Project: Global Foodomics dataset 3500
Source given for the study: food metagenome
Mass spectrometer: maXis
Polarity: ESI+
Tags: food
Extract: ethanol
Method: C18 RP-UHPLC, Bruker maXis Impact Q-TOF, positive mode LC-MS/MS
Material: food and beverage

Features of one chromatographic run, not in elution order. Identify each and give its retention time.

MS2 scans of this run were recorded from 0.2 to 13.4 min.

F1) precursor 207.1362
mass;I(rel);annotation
67.0539;17;C5H7+
79.0525;10;C6H7+
91.0525;28;C7H7+
93.0684;15;C7H9+
95.0842;100;C7H11+
105.0688;25;C8H9+
119.0846;24;C9H11+ loss of C4H8O2
123.0797;16;C8H11O+ loss of C5H8O
131.0836;13;C10H11+ loss of C3H8O2
149.0945;32;C10H13O+ loss of C3H6O
F2) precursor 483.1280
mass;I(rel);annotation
119.0473;8;C8H7O+
135.0425;7;C8H7O2+
137.1300;7;
145.0269;15;C9H5O2+
147.0420;80;C9H7O2+
155.1418;15;
163.0371;100;C9H7O3+
164.0413;8;
303.0851;14;C16H15O6+
348.0768;10;
F3) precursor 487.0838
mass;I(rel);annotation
185.0399;46;C6H10NaO5+
303.0485;48;C15H11O7+
324.0229;37;
325.0308;36;
335.0941;9;
340.9952;26;
359.0056;19;
377.0171;27;
395.0260;15;
487.0826;100;C21H20NaO12+ (precursor)
F4) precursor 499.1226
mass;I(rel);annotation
135.0423;8;C8H7O2+
145.0271;4;C9H5O2+
163.0373;100;C9H7O3+
164.0413;12;
191.1422;11;
209.1505;5;
319.0801;12;C16H15O7+
339.0425;5;
377.0145;4;
497.1970;6;
F5) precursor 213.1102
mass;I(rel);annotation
91.0532;10;C7H7+
103.0523;18;C8H7+
105.0674;12;C8H9+
106.0383;12;
107.0474;48;C7H7O+
123.0422;27;
135.0778;11;C9H11O+ loss of C2H6O3
151.0358;9;
163.0735;10;C10H11O2+ loss of CH6O2
167.0682;100;C9H11O3+ loss of C2H6O
F6) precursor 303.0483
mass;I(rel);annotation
163.0379;5;C9H7O3+
173.0305;3;
177.0151;3;C9H5O4+
229.0460;4;C13H9O4+ loss of C2H2O3
248.0613;3;
257.0437;12;C14H9O5+ loss of CH2O2
258.0465;3;
303.0483;100;C15H11O7+ (precursor)
F7) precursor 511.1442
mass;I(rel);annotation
139.0373;10;C7H7O3+
181.0478;100;C9H9O4+
182.0515;11;
195.0271;8;C9H7O5+
195.0636;3;
223.0584;37;C11H11O5+
224.0622;4;
247.0586;4;
331.0804;3;
349.0905;10;C17H17O8+
F8) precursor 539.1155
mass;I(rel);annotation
151.0769;16;
161.0571;48;C10H9O2+
163.0376;60;C9H7O3+
189.0873;30;
197.0447;11;
207.1007;17;C12H15O3+
215.0511;14;
359.0734;20;C18H15O8+
377.0824;100;
539.1146;70;C25H24NaO12+ (precursor)
F9) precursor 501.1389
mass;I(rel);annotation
91.0531;1;C7H7+
119.0476;10;C8H7O+
135.0424;3;C8H7O2+
145.0266;5;C9H5O2+
147.0424;100;C9H7O2+
148.0459;11;
163.0374;45;C9H7O3+
164.0407;5;
303.0853;3;C16H15O6+
499.2152;6;
F10) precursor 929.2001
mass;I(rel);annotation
287.0529;12;C15H11O6+
303.0489;100;C15H11O7+
304.0526;21;
435.0915;5;
436.0935;4;
449.1060;8;
465.1010;53;
466.1064;15;
603.0760;5;
765.1632;5;
F11) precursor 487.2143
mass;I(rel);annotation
139.0367;1;C7H7O3+
275.0730;2;
303.0524;1;
324.0233;2;
325.0313;3;
335.0936;14;
336.0968;2;
355.1702;7;C16H28NaO7+
356.1747;1;
487.2146;100;C21H36NaO11+ (precursor)
F12) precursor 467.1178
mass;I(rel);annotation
137.0217;100;C7H5O3+
138.0244;10;
139.0371;7;C7H7O3+
167.0332;5;C8H7O4+
179.0327;6;C9H7O4+
287.0550;8;
302.0715;7;
303.0487;48;C15H11O7+
304.0500;8;
305.0642;16;C15H13O7+
F13) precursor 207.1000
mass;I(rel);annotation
103.0537;8;C8H7+
105.0682;20;C8H9+
115.0530;13;C9H7+ loss of C3H8O3
129.0321;10;C9H5O+ loss of C3H10O2
131.0475;12;C9H7O+ loss of C3H8O2
133.0621;41;C9H9O+ loss of C3H6O2
149.0594;13;C9H9O2+ loss of C3H6O
161.0581;100;C10H9O2+ loss of C2H6O
162.0619;10;
176.0808;61;
F14) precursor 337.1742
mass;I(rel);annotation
117.0315;3;
126.0896;10;C7H12NO+
145.0264;43;C9H5O2+
146.0293;2;
149.0571;3;
177.0527;100;C10H9O3+
178.0568;8;
234.1106;35;C13H16NO3+
235.1143;4;
337.1753;3;C17H25N2O5+ (precursor)
F15) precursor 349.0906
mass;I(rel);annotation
139.0371;32;C7H7O3+
140.0413;3;
153.0536;7;C8H9O3+
177.0165;4;C9H5O4+
181.0478;100;C9H9O4+
182.0507;9;
195.0271;5;C9H7O5+
208.0367;3;
223.0586;11;C11H11O5+
247.0589;3;
F16) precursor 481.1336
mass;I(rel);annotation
139.0373;10;C7H7O3+
177.0166;3;
181.0478;100;C9H9O4+
182.0514;11;
195.0274;8;C9H7O5+
223.0586;18;C11H11O5+
224.0616;2;
331.0799;2;
349.0902;9;C17H17O8+
350.0934;2;
F17) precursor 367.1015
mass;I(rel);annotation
91.0529;5;C7H7+
117.0312;6;C8H5O+
119.0858;7;
123.0399;5;
127.0378;6;C6H7O3+
135.0425;19;C8H7O2+
136.0475;5;
145.0255;18;C9H5O2+
163.0377;100;C9H7O3+
164.0399;12;
F18) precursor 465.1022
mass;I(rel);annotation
85.0270;5;C4H5O2+
153.1261;2;
273.0386;2;C14H9O6+
301.0688;2;
303.0479;4;
319.0435;100;C15H11O8+
320.0469;17;
321.0489;2;
331.0796;15;
332.0835;2;
F19) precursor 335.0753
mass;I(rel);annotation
111.0432;2;
139.0375;23;C7H7O3+
147.0408;7;
150.0294;4;
157.0473;6;C7H9O4+
167.0327;100;C8H7O4+
168.0351;6;
181.0470;6;C9H9O4+
209.0432;16;C10H9O5+
233.0431;5;C12H9O5+

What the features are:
F1 (207.1362): The ion is C13H19O2+. RT 3.2 min.
F2 (483.1280): The ion is C25H23O10+. RT 4.2 min.
F3 (487.0838): [M+Na]+ of C21H20O12: Hyperoside, O=c1c(OC2OC(CO)C(O)C(O)C2O)c(-c2ccc(O)c(O)c2)oc2cc(O)cc(O)c12, or an isomer much like it. Class: Flavonoids. RT 3.8 min.
Candidates for C21H20O12 [M+Na]+, with the chance of each: Hyperoside, O=c1c(OC2OC(CO)C(O)C(O)C2O)c(-c2ccc(O)c(O)c2)oc2cc(O)cc(O)c12: 40%; Spiraeoside, O=c1c(O)c(-c2ccc(OC3OC(CO)C(O)C(O)C3O)c(O)c2)oc2cc(O)cc(O)c12: 4%; other: 56%
F4 (499.1226): The ion is C25H23O11+. RT 4.0 min.
F5 (213.1102): Ion C11H17O4+, likely [M+H]+ of C11H16O4; structure open. RT 2.9 min.
F6 (303.0483): The ion is C15H11O7+. RT 2.7 min.
F7 (511.1442): Ion C23H27O13+, likely [M+H]+ of C23H26O13; structure open. RT 3.6 min.
Candidates for C23H26O13 [M+H]+, with the chance of each: COc1cc(C(=O)C(=Cc2c(O)cc(O)cc2O)OC2OC(CO)C(O)C(O)C2O)cc(OC)c1O: 10%; other: 90%
F8 (539.1155): [M+Na]+ of C25H24O12: Isochlorogenic acid A, O=C(C=Cc1ccc(O)c(O)c1)OC1CC(O)(C(=O)O)CC(OC(=O)C=Cc2ccc(O)c(O)c2)C1O, or an isomer much like it. RT 4.0 min.
Candidates for C25H24O12 [M+Na]+, with the chance of each: 3,4-di-O-caffeoylquinic acid, O=C(C=Cc1ccc(O)c(O)c1)OC1CC(O)(C(=O)O)CC(O)C1OC(=O)C=Cc1ccc(O)c(O)c1: 30%; Isochlorogenic acid A, O=C(C=Cc1ccc(O)c(O)c1)OC1CC(O)(C(=O)O)CC(OC(=O)C=Cc2ccc(O)c(O)c2)C1O: 15%; O=C(C=Cc1ccc(O)c(O)c1)OC1CC(O)(C(=O)O)CC(O)C1OC(=O)C=Cc1cc(O)cc(O)c1: 8%; O=C(C=Cc1ccc(O)c(O)c1)OC1CC(O)(C(=O)O)CC(O)C1OC(=O)C=Cc1cccc(O)c1O: 7%; Cynarin, O=C(C=Cc1ccc(O)c(O)c1)OC1CC(OC(=O)C=Cc2ccc(O)c(O)c2)(C(=O)O)CC(O)C1O: 6%; other: 34%
F9 (501.1389): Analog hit: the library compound | COc1ccc(C=CC(=O)OC2C(O)CC(O)(C(=O)O)CC2OC(=O)C=Cc2ccc(O)c(O)c2)cc1O | [M+H]+ | delta -30.0106 | -CH2O. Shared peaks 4, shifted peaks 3. Likely C25H24O11, observed as [M+H]+. The link is tentative. RT 4.2 min.
F10 (929.2001): The ion is C42H41O24+. RT 2.9 min.
F11 (487.2143): Ion C21H36NaO11+, likely [M+Na]+ of C21H36O11; structure open. RT 3.9 min.
F12 (467.1178): The ion is C21H23O12+. RT 3.1 min.
F13 (207.1000): The ion is C12H15O3+. RT 4.2 min.
F14 (337.1742): Ion C17H25N2O5+, likely [M+H]+ of C17H24N2O5; structure open. RT 3.0 min.
Candidates for C17H24N2O5 [M+H]+, with the chance of each: COc1cc(C=CC(=O)NCCCNCCCC(=O)O)ccc1O (in silico): 21%; other: 79%
F15 (349.0906): Ion C17H17O8+, likely [M+H]+ of C17H16O8; structure open. RT 3.6 min.
Candidates for C17H16O8 [M+H]+, with the chance of each: 2-(4-hydroxy-3,5-dimethoxyphenyl)chromene-2,3,5,7-tetrol, COc1cc(C2(O)Oc3cc(O)cc(O)c3C=C2O)cc(OC)c1O: 10%; COc1cc(OC)c2c(c1)OC(c1cc(O)c(O)c(O)c1)C(O)C2=O: 3%; other: 87%
F16 (481.1336): Ion C22H25O12+, likely [M+H]+ of C22H24O12; structure open. RT 3.7 min.
F17 (367.1015): The ion is C17H19O9+. RT 4.3 min.
F18 (465.1022): Putatively Myricitrin (C21H20O12, [M+H]+): CC1OC(Oc2c(-c3cc(O)c(O)c(O)c3)oc3cc(O)cc(O)c3c2=O)C(O)C(O)C1O Regioisomers cannot be ruled out by MS2. RT 3.8 min.
F19 (335.0753): Ion C16H15O8+, likely [M+H]+ of C16H14O8; structure open. RT 3.3 min.
Candidates for C16H14O8 [M+H]+, with the chance of each: Cc1c(O)cc2c(c1O)C(=O)C(O)C(c1cc(O)c(O)c(O)c1)O2: 10%; other: 90%
